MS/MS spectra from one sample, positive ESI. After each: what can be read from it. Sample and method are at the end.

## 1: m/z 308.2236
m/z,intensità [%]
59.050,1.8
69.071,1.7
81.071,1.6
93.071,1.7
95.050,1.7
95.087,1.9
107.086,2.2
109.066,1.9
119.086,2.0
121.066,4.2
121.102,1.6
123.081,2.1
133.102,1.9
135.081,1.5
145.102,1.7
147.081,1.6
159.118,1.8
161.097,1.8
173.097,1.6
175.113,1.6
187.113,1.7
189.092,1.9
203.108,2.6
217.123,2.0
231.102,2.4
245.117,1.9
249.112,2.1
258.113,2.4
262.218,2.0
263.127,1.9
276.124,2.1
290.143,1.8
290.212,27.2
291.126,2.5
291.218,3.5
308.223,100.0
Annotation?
The ion is C18H30NO3+. Estimated probability 1.00. RT = 385 s.
Peaks: 308.223 C18H30NO3+ (precursor); 290.212 C18H28NO2+ loss of H2O; 262.218 C17H28NO+ loss of CH2O2; 175.113 C12H15O+ loss of C6H15NO2; 161.097 C11H13O+ loss of C7H17NO2; 159.118 C12H15+ loss of C6H15NO3; 147.081 C10H11O+ loss of C8H19NO2; 145.102 C11H13+ loss of C7H17NO3; 121.066 C8H9O+ loss of C10H21NO2; 119.086 C9H11+ loss of C9H19NO3; 109.066 C7H9O+ loss of C11H21NO2; 107.086 C8H11+; 95.087 C7H11+; 95.050 C6H7O+; 93.071 C7H9+; 81.071 C6H9+; 69.071 C5H9+; 59.050 C3H7O+

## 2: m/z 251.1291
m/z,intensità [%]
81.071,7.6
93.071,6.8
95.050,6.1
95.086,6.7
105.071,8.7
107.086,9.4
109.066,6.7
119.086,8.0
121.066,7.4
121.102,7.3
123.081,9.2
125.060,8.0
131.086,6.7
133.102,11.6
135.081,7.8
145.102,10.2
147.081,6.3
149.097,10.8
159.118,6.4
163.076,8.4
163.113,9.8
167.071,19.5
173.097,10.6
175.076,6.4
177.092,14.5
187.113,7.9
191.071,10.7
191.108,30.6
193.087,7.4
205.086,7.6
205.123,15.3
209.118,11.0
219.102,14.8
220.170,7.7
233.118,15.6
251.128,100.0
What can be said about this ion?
The ion is C14H19O4+. Estimated probability 1.00. RT = 386 s.
Peaks: 251.128 C14H19O4+ (precursor); 233.118 C14H17O3+ loss of H2O; 219.102 C13H15O3+ loss of CH4O; 209.118 C12H17O3+ loss of C2H2O; 205.123 C13H17O2+ loss of CH2O2; 205.086 C12H13O3+ loss of C2H6O; 193.087 C11H13O3+ loss of C3H6O; 191.108 C12H15O2+ loss of C2H4O2; 191.071 C11H11O3+ loss of C3H8O; 187.113 C13H15O+ loss of CH2O2 + H2O; 177.092 C11H13O2+ loss of C3H6O2; 175.076 C11H11O2+ loss of C3H8O2; 173.097 C12H13O+ loss of C2H6O3; 167.071 C9H11O3+ loss of C5H8O; 163.113 C11H15O+ loss of C3H4O3; 163.076 C10H11O2+ loss of C4H8O2; 159.118 C12H15+ loss of C2H4O4; 149.097 C10H13O+ loss of C4H6O3; 147.081 C10H11O+ loss of C4H8O3; 145.102 C11H13+ loss of C3H6O4; 131.086 C10H11+ loss of C4H8O4; 125.060 C7H9O2+ loss of C7H10O2; 121.066 C8H9O+ loss of C6H10O3; 119.086 C9H11+ loss of C5H8O4; 109.066 C7H9O+ loss of C7H10O3; 107.086 C8H11+ loss of C6H8O4; 105.071 C8H9+ loss of C6H10O4; 95.086 C7H11+ loss of C7H8O4; 95.050 C6H7O+ loss of C8H12O3; 93.071 C7H9+ loss of C7H10O4; 81.071 C6H9+ loss of C8H10O4

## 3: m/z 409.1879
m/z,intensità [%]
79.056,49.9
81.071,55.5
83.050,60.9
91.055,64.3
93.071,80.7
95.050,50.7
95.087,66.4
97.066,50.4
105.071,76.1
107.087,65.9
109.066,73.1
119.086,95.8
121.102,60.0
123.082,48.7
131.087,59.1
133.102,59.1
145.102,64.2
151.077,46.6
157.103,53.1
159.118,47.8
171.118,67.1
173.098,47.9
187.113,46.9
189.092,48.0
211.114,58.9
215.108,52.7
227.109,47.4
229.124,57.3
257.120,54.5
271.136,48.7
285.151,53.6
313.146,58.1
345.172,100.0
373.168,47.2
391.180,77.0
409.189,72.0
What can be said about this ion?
Ion C21H29O8+, likely [M+H]+ of C21H28O8; structure open. Estimated probability 0.96. RT = 391 s.
Peaks: 409.189 C21H29O8+ (precursor); 373.168 C21H25O6+ loss of 2 H2O; 345.172 C20H25O5+ loss of CH2O2 + H2O; 313.146 C19H21O4+ loss of C2H8O4; 285.151 C18H21O3+ loss of C3H8O5; 271.136 C17H19O3+ loss of C4H10O5; 257.120 C16H17O3+ loss of C5H12O5; 229.124 C15H17O2+ loss of C6H12O6; 227.109 C15H15O2+ loss of C6H14O6; 215.108 C14H15O2+ loss of C7H14O6; 211.114 C15H15O+ loss of C6H14O7; 189.092 C12H13O2+; 187.113 C13H15O+; 173.098 C12H13O+; 171.118 C13H15+; 159.118 C12H15+; 157.103 C12H13+; 151.077 C9H11O2+; 145.102 C11H13+; 131.087 C10H11+; 119.086 C9H11+; 109.066 C7H9O+; 107.087 C8H11+; 105.071 C8H9+; 97.066 C6H9O+; 95.087 C7H11+; 95.050 C6H7O+; 93.071 C7H9+; 91.055 C7H7+; 83.050 C5H7O+; 81.071 C6H9+; 79.056 C6H7+

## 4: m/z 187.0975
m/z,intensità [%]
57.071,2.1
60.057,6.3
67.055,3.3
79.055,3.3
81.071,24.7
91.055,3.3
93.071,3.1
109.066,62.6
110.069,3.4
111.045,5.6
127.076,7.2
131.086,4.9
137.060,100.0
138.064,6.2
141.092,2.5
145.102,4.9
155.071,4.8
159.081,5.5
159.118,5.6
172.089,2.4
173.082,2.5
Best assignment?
The ion is C9H15O4+. Estimated probability 1.00. RT = 392 s.
Peaks: 155.071 C8H11O3+ loss of CH4O; 137.060 C8H9O2+ loss of CH6O2; 127.076 C7H11O2+ loss of C2H4O2; 111.045 C6H7O2+ loss of C3H8O2; 109.066 C7H9O+ loss of C2H6O3; 81.071 C6H9+ loss of C3H6O4

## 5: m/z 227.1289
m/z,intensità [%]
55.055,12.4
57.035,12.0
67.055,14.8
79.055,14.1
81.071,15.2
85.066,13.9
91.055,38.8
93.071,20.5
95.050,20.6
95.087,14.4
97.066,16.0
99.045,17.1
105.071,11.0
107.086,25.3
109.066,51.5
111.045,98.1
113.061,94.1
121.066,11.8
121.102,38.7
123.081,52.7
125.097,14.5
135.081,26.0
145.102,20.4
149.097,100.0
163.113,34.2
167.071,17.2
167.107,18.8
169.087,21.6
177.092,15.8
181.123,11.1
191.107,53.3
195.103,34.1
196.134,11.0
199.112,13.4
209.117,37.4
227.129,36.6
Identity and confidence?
Ion C12H19O4+, likely [M+H]+ of C12H18O4; structure open. Estimated probability 0.95. RT = 395 s.
Peaks: 227.129 C12H19O4+ (precursor); 195.103 C11H15O3+ loss of CH4O; 191.107 C12H15O2+ loss of 2 H2O; 181.123 C11H17O2+ loss of CH2O2; 177.092 C11H13O2+ loss of CH6O2; 169.087 C9H13O3+ loss of C3H6O; 167.107 C10H15O2+ loss of C2H4O2; 167.071 C9H11O3+ loss of C3H8O; 163.113 C11H15O+ loss of CH2O2 + H2O; 149.097 C10H13O+ loss of C2H6O3; 145.102 C11H13+ loss of CH6O4; 125.097 C8H13O+ loss of C4H6O3; 121.066 C8H9O+ loss of C4H10O3; 113.061 C6H9O2+ loss of C6H10O2; 111.045 C6H7O2+ loss of C6H12O2; 109.066 C7H9O+ loss of C5H10O3; 107.086 C8H11+ loss of C4H8O4; 105.071 C8H9+ loss of C4H10O4; 99.045 C5H7O2+ loss of C7H12O2; 97.066 C6H9O+ loss of C6H10O3; 95.087 C7H11+ loss of C5H8O4; 95.050 C6H7O+ loss of C6H12O3; 93.071 C7H9+ loss of C5H10O4; 91.055 C7H7+ loss of C5H12O4; 85.066 C5H9O+ loss of C7H10O3; 81.071 C6H9+ loss of C6H10O4; 79.055 C6H7+ loss of C6H12O4; 67.055 C5H7+ loss of C7H12O4; 57.035 C3H5O+ loss of C9H14O3; 55.055 C4H7+ loss of C8H12O4

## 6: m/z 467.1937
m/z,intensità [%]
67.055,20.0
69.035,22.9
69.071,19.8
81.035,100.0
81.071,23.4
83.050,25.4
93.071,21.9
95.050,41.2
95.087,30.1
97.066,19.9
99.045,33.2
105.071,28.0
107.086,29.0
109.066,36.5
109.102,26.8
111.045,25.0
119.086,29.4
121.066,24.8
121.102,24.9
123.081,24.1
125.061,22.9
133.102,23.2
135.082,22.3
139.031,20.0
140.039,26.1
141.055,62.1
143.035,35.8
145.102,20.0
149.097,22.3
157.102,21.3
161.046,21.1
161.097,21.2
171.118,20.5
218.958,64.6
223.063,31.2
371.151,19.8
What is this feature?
The ion is C23H31O10+. Estimated probability 0.99. RT = 396 s.
Peaks: 371.151 C21H23O6+ loss of C2H8O4; 171.118 C13H15+; 161.097 C11H13O+; 161.046 C6H9O5+; 157.102 C12H13+; 149.097 C10H13O+; 145.102 C11H13+; 143.035 C6H7O4+; 141.055 C7H9O3+; 125.061 C7H9O2+; 121.066 C8H9O+; 119.086 C9H11+; 111.045 C6H7O2+; 109.102 C8H13+; 109.066 C7H9O+; 107.086 C8H11+; 105.071 C8H9+; 99.045 C5H7O2+; 97.066 C6H9O+; 95.087 C7H11+; 95.050 C6H7O+; 93.071 C7H9+; 83.050 C5H7O+; 81.071 C6H9+; 81.035 C5H5O+; 69.071 C5H9+; 69.035 C4H5O+; 67.055 C5H7+

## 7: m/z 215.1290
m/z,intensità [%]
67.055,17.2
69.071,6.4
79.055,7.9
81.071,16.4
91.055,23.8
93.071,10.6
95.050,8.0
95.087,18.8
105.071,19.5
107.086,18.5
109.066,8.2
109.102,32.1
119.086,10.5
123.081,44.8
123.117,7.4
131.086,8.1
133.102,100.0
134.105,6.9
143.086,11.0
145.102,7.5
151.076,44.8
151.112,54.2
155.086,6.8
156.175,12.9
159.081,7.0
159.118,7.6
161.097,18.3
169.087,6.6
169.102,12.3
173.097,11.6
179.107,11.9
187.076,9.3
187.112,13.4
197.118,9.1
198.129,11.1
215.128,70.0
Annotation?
Ion C11H19O4+, likely [M+H]+ of C11H18O4; structure open. Estimated probability 0.85. RT = 398 s.
Peaks: 215.128 C11H19O4+ (precursor); 197.118 C11H17O3+ loss of H2O; 179.107 C11H15O2+ loss of 2 H2O; 169.087 C9H13O3+ loss of C2H6O; 161.097 C11H13O+ loss of 3 H2O; 151.112 C10H15O+ loss of CH2O2 + H2O; 151.076 C9H11O2+ loss of C2H8O2; 143.086 C11H11+ loss of H8O4; 131.086 C10H11+ loss of CH8O4; 123.117 C9H15+ loss of C2H4O4; 119.086 C9H11+ loss of C2H8O4; 109.102 C8H13+ loss of C3H6O4; 109.066 C7H9O+ loss of C4H10O3; 107.086 C8H11+ loss of C3H8O4; 105.071 C8H9+ loss of C3H10O4; 95.087 C7H11+ loss of C4H8O4; 95.050 C6H7O+ loss of C5H12O3; 93.071 C7H9+ loss of C4H10O4; 91.055 C7H7+ loss of C4H12O4; 81.071 C6H9+ loss of C5H10O4; 79.055 C6H7+ loss of C5H12O4; 69.071 C5H9+ loss of C6H10O4; 67.055 C5H7+ loss of C6H12O4

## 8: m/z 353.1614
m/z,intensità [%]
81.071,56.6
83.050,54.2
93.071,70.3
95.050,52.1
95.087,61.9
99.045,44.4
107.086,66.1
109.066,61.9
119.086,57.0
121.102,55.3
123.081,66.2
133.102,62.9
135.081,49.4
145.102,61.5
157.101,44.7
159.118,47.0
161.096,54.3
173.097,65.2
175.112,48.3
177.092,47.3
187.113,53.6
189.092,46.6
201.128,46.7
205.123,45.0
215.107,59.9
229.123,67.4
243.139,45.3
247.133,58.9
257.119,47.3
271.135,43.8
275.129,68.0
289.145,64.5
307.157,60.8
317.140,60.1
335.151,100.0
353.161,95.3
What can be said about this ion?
Ion C18H25O7+, likely [M+H]+ of C18H24O7; structure open. Estimated probability 0.84. RT = 399 s.
Peaks: 353.161 C18H25O7+ (precursor); 335.151 C18H23O6+ loss of H2O; 317.140 C18H21O5+ loss of 2 H2O; 307.157 C17H23O5+ loss of CH2O2; 289.145 C17H21O4+ loss of CH2O2 + H2O; 275.129 C16H19O4+ loss of C2H6O3; 271.135 C17H19O3+ loss of CH6O4; 257.119 C16H17O3+ loss of C2H8O4; 247.133 C15H19O3+ loss of C3H6O4; 243.139 C16H19O2+ loss of C2H6O5; 229.123 C15H17O2+ loss of C3H8O5; 215.107 C14H15O2+ loss of C4H10O5; 205.123 C13H17O2+ loss of C5H8O5; 201.128 C14H17O+ loss of C4H8O6; 189.092 C12H13O2+ loss of C6H12O5; 187.113 C13H15O+ loss of C5H10O6; 177.092 C11H13O2+ loss of C7H12O5; 175.112 C12H15O+ loss of C6H10O6; 173.097 C12H13O+ loss of C6H12O6; 161.096 C11H13O+ loss of C7H12O6; 159.118 C12H15+ loss of C6H10O7; 157.101 C12H13+ loss of C6H12O7; 145.102 C11H13+; 119.086 C9H11+; 109.066 C7H9O+; 107.086 C8H11+; 99.045 C5H7O2+; 95.087 C7H11+; 95.050 C6H7O+; 93.071 C7H9+; 83.050 C5H7O+; 81.071 C6H9+

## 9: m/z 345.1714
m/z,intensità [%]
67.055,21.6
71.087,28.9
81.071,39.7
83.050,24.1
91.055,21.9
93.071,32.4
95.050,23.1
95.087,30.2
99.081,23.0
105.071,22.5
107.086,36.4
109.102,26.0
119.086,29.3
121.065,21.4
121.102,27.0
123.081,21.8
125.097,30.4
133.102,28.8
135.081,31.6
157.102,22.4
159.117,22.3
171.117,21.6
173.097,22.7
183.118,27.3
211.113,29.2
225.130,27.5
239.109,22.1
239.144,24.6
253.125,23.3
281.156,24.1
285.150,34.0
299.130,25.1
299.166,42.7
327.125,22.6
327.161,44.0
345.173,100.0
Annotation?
The ion is C20H25O5+. Possibly formed in the source. Estimated probability 0.99. RT = 400 s.
Peaks: 345.173 C20H25O5+ (precursor); 327.161 C20H23O4+ loss of H2O; 299.166 C19H23O3+ loss of CH2O2; 299.130 C18H19O4+ loss of C2H6O; 285.150 C18H21O3+ loss of C2H4O2; 281.156 C19H21O2+ loss of CH2O2 + H2O; 253.125 C17H17O2+ loss of C3H8O3; 239.144 C17H19O+ loss of C3H6O4; 239.109 C16H15O2+ loss of C4H10O3; 225.130 C16H17O+ loss of C4H8O4; 211.113 C15H15O+ loss of C5H10O4; 183.118 C14H15+ loss of C6H10O5; 173.097 C12H13O+ loss of C8H12O4; 159.117 C12H15+ loss of C8H10O5; 157.102 C12H13+ loss of C8H12O5; 125.097 C8H13O+; 121.065 C8H9O+; 119.086 C9H11+; 109.102 C8H13+; 107.086 C8H11+; 105.071 C8H9+; 99.081 C6H11O+; 95.087 C7H11+; 95.050 C6H7O+; 93.071 C7H9+; 91.055 C7H7+; 83.050 C5H7O+; 81.071 C6H9+; 71.087 C5H11+; 67.055 C5H7+

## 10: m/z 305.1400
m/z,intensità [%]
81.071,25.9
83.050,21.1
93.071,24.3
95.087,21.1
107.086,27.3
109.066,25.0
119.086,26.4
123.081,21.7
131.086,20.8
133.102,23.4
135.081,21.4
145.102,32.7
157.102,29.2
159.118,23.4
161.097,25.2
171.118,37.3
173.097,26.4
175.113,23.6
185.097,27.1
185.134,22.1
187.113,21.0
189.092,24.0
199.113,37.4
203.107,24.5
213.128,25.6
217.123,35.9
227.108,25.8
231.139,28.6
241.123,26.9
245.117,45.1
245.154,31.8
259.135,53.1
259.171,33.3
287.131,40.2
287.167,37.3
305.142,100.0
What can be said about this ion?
The ion is C17H21O5+. Estimated probability 1.00. RT = 400 s.
Peaks: 305.142 C17H21O5+ (precursor); 287.131 C17H19O4+ loss of H2O; 259.135 C16H19O3+ loss of CH2O2; 241.123 C16H17O2+ loss of CH2O2 + H2O; 231.139 C15H19O2+ loss of C2H2O3; 227.108 C15H15O2+ loss of C2H6O3; 217.123 C14H17O2+ loss of C3H4O3; 213.128 C15H17O+ loss of C2H4O4; 203.107 C13H15O2+ loss of C4H6O3; 199.113 C14H15O+ loss of C3H6O4; 189.092 C12H13O2+ loss of C5H8O3; 187.113 C13H15O+ loss of C4H6O4; 185.134 C14H17+ loss of C3H4O5; 185.097 C13H13O+ loss of C4H8O4; 175.113 C12H15O+ loss of C5H6O4; 173.097 C12H13O+ loss of C5H8O4; 171.118 C13H15+ loss of C4H6O5; 161.097 C11H13O+ loss of C6H8O4; 159.118 C12H15+ loss of C5H6O5; 157.102 C12H13+ loss of C5H8O5; 145.102 C11H13+ loss of C6H8O5; 131.086 C10H11+ loss of C7H10O5; 119.086 C9H11+ loss of C8H10O5; 109.066 C7H9O+ loss of C10H12O4; 107.086 C8H11+ loss of C9H10O5; 95.087 C7H11+; 93.071 C7H9+; 83.050 C5H7O+; 81.071 C6H9+

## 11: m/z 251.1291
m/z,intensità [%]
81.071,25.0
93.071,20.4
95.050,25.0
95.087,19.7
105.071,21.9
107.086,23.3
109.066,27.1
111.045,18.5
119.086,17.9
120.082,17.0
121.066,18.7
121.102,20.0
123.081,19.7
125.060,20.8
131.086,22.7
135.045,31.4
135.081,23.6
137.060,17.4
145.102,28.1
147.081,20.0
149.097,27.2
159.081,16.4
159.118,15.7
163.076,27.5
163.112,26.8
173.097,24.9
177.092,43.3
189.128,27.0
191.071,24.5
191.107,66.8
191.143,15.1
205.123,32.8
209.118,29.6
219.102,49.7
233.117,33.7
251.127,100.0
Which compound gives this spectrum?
No annotation. RT = 400 s

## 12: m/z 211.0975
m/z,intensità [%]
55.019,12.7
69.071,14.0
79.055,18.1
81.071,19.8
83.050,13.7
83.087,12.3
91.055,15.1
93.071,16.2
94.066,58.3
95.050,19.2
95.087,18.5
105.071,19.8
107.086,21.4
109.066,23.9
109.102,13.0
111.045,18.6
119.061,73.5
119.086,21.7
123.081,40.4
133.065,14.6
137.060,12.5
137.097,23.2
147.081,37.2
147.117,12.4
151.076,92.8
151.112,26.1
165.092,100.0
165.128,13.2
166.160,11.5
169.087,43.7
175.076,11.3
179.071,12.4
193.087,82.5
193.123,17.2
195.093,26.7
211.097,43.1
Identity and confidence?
The ion is C11H15O4+. Estimated probability 1.00. RT = 402 s.
Peaks: 211.097 C11H15O4+ (precursor); 193.087 C11H13O3+ loss of H2O; 179.071 C10H11O3+ loss of CH4O; 175.076 C11H11O2+ loss of 2 H2O; 169.087 C9H13O3+ loss of C2H2O; 165.092 C10H13O2+ loss of CH2O2; 151.076 C9H11O2+ loss of C2H4O2; 147.081 C10H11O+ loss of CH2O2 + H2O; 137.097 C9H13O+ loss of C2H2O3; 137.060 C8H9O2+ loss of C3H6O2; 133.065 C9H9O+ loss of C2H6O3; 119.086 C9H11+ loss of C2H4O4; 111.045 C6H7O2+ loss of C5H8O2; 109.102 C8H13+ loss of C3H2O4; 109.066 C7H9O+ loss of C4H6O3; 107.086 C8H11+ loss of C3H4O4; 105.071 C8H9+ loss of C3H6O4; 95.087 C7H11+ loss of C4H4O4; 95.050 C6H7O+ loss of C5H8O3; 93.071 C7H9+ loss of C4H6O4; 91.055 C7H7+ loss of C4H8O4; 83.087 C6H11+ loss of C5H4O4; 83.050 C5H7O+ loss of C6H8O3; 81.071 C6H9+ loss of C5H6O4; 79.055 C6H7+ loss of C5H8O4; 69.071 C5H9+ loss of C6H6O4; 55.019 C3H3O+ loss of C8H12O3

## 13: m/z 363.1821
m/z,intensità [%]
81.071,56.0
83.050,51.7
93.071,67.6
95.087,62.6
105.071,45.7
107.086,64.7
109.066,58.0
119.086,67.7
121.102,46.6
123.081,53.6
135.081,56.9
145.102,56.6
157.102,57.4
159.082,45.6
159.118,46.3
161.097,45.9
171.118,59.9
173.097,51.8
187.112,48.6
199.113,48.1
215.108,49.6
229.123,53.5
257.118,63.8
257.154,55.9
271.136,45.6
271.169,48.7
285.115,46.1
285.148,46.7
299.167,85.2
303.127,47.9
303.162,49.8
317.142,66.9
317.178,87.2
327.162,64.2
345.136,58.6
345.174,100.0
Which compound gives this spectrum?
Unknown. RT = 403 s

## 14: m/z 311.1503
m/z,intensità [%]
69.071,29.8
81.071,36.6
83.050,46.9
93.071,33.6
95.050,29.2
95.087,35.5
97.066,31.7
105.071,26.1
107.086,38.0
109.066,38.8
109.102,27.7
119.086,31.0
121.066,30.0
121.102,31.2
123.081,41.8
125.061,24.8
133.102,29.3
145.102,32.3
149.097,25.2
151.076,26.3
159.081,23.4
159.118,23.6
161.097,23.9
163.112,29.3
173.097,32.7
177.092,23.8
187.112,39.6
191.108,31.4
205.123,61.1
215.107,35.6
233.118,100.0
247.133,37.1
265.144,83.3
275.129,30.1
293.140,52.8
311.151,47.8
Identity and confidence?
Ion C16H23O6+, likely [M+H]+ of C16H22O6; structure open. Estimated probability 0.91. RT = 403 s.
Peaks: 311.151 C16H23O6+ (precursor); 293.140 C16H21O5+ loss of H2O; 275.129 C16H19O4+ loss of 2 H2O; 265.144 C15H21O4+ loss of CH2O2; 247.133 C15H19O3+ loss of CH2O2 + H2O; 233.118 C14H17O3+ loss of C2H6O3; 215.107 C14H15O2+ loss of C2H8O4; 205.123 C13H17O2+ loss of C3H6O4; 191.108 C12H15O2+ loss of C4H8O4; 187.112 C13H15O+ loss of C3H8O5; 177.092 C11H13O2+ loss of C5H10O4; 173.097 C12H13O+ loss of C4H10O5; 163.112 C11H15O+ loss of C5H8O5; 161.097 C11H13O+ loss of C5H10O5; 159.118 C12H15+ loss of C4H8O6; 159.081 C11H11O+ loss of C5H12O5; 151.076 C9H11O2+ loss of C7H12O4; 149.097 C10H13O+ loss of C6H10O5; 145.102 C11H13+ loss of C5H10O6; 125.061 C7H9O2+ loss of C9H14O4; 121.066 C8H9O+ loss of C8H14O5; 119.086 C9H11+ loss of C7H12O6; 109.102 C8H13+; 109.066 C7H9O+; 107.086 C8H11+; 105.071 C8H9+; 97.066 C6H9O+; 95.087 C7H11+; 95.050 C6H7O+; 93.071 C7H9+; 83.050 C5H7O+; 81.071 C6H9+; 69.071 C5H9+

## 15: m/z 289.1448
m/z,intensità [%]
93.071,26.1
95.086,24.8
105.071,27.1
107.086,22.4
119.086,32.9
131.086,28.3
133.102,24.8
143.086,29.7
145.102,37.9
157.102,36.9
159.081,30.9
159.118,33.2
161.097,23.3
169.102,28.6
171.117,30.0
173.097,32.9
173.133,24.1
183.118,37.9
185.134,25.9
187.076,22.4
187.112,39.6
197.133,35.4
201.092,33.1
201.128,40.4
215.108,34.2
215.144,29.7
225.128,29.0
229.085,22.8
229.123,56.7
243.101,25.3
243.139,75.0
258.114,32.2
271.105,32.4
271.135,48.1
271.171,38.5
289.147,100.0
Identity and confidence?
The ion is C17H21O4+. Estimated probability 1.00. RT = 403 s.
Peaks: 289.147 C17H21O4+ (precursor); 271.135 C17H19O3+ loss of H2O; 243.139 C16H19O2+ loss of CH2O2; 229.123 C15H17O2+ loss of C2H4O2; 225.128 C16H17O+ loss of CH2O2 + H2O; 215.144 C15H19O+ loss of C2H2O3; 215.108 C14H15O2+ loss of C3H6O2; 201.128 C14H17O+ loss of C3H4O3; 201.092 C13H13O2+ loss of C4H8O2; 197.133 C15H17+ loss of C2H4O4; 187.112 C13H15O+ loss of C4H6O3; 187.076 C12H11O2+ loss of C5H10O2; 185.134 C14H17+ loss of C3H4O4; 183.118 C14H15+ loss of C3H6O4; 173.133 C13H17+ loss of C4H4O4; 173.097 C12H13O+ loss of C5H8O3; 171.117 C13H15+ loss of C4H6O4; 169.102 C13H13+ loss of C4H8O4; 161.097 C11H13O+ loss of C6H8O3; 159.118 C12H15+ loss of C5H6O4; 159.081 C11H11O+ loss of C6H10O3; 157.102 C12H13+ loss of C5H8O4; 145.102 C11H13+ loss of C6H8O4; 143.086 C11H11+ loss of C6H10O4; 131.086 C10H11+ loss of C7H10O4; 119.086 C9H11+ loss of C8H10O4; 107.086 C8H11+ loss of C9H10O4; 105.071 C8H9+ loss of C9H12O4; 95.086 C7H11+ loss of C10H10O4; 93.071 C7H9+ loss of C10H12O4

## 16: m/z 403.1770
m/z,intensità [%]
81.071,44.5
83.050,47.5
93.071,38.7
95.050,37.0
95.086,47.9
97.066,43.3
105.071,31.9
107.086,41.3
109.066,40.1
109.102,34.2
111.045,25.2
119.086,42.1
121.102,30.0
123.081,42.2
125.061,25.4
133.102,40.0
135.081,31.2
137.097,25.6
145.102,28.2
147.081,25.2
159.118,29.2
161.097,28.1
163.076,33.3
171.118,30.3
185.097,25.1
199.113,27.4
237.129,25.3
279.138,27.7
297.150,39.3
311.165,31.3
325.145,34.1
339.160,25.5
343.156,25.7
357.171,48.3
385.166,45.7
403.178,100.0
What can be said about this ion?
Ion C22H27O7+, likely [M+H]+ of C22H26O7; structure open. Estimated probability 0.85. RT = 404 s.
Peaks: 403.178 C22H27O7+ (precursor); 385.166 C22H25O6+ loss of H2O; 357.171 C21H25O5+ loss of CH2O2; 343.156 C20H23O5+ loss of C2H4O2; 339.160 C21H23O4+ loss of CH2O2 + H2O; 325.145 C20H21O4+ loss of C2H6O3; 311.165 C20H23O3+ loss of C2H4O4; 297.150 C19H21O3+ loss of C3H6O4; 279.138 C19H19O2+ loss of C3H8O5; 237.129 C17H17O+ loss of C5H10O6; 199.113 C14H15O+; 185.097 C13H13O+; 171.118 C13H15+; 163.076 C10H11O2+; 161.097 C11H13O+; 159.118 C12H15+; 147.081 C10H11O+; 145.102 C11H13+; 137.097 C9H13O+; 125.061 C7H9O2+; 119.086 C9H11+; 111.045 C6H7O2+; 109.102 C8H13+; 109.066 C7H9O+; 107.086 C8H11+; 105.071 C8H9+; 97.066 C6H9O+; 95.086 C7H11+; 95.050 C6H7O+; 93.071 C7H9+; 83.050 C5H7O+; 81.071 C6H9+

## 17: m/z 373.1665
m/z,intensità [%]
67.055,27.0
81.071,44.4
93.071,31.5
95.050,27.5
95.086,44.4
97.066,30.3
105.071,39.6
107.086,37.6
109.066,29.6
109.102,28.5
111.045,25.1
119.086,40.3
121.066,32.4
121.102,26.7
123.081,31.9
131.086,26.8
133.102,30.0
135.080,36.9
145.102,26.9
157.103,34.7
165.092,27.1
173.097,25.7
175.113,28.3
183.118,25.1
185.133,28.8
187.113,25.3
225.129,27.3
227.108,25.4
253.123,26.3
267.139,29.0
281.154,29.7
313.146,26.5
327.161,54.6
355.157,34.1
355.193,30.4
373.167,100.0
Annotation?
The ion is C21H25O6+. Estimated probability 1.00. RT = 404 s.
Peaks: 373.167 C21H25O6+ (precursor); 355.157 C21H23O5+ loss of H2O; 327.161 C20H23O4+ loss of CH2O2; 313.146 C19H21O4+ loss of C2H4O2; 281.154 C19H21O2+ loss of C2H4O4; 267.139 C18H19O2+ loss of C3H6O4; 253.123 C17H17O2+ loss of C4H8O4; 227.108 C15H15O2+ loss of C6H10O4; 225.129 C16H17O+ loss of C5H8O5; 187.113 C13H15O+ loss of C8H10O5; 185.133 C14H17+ loss of C7H8O6; 183.118 C14H15+ loss of C7H10O6; 175.113 C12H15O+ loss of C9H10O5; 173.097 C12H13O+; 165.092 C10H13O2+; 157.103 C12H13+; 145.102 C11H13+; 131.086 C10H11+; 121.066 C8H9O+; 119.086 C9H11+; 111.045 C6H7O2+; 109.102 C8H13+; 109.066 C7H9O+; 107.086 C8H11+; 105.071 C8H9+; 97.066 C6H9O+; 95.086 C7H11+; 95.050 C6H7O+; 93.071 C7H9+; 81.071 C6H9+; 67.055 C5H7+

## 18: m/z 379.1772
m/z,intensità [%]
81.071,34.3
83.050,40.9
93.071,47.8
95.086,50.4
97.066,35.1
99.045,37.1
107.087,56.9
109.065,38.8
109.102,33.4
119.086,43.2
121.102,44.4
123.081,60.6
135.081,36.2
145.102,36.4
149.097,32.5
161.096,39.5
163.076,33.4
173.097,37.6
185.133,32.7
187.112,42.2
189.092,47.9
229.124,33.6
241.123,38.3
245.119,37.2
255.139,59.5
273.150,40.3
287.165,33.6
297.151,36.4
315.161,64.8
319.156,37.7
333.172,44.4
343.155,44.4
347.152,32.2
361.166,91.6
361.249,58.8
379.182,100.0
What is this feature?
Not annotated. RT = 405 s

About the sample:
Listed for the study as a whole: Synechococcus, environmental samples
MS platform: Q Exactive
Sample metadata: method: Pos mode, MS2
Study: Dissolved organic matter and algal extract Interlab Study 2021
Tags: Marine water, Phytoplankton
Accession: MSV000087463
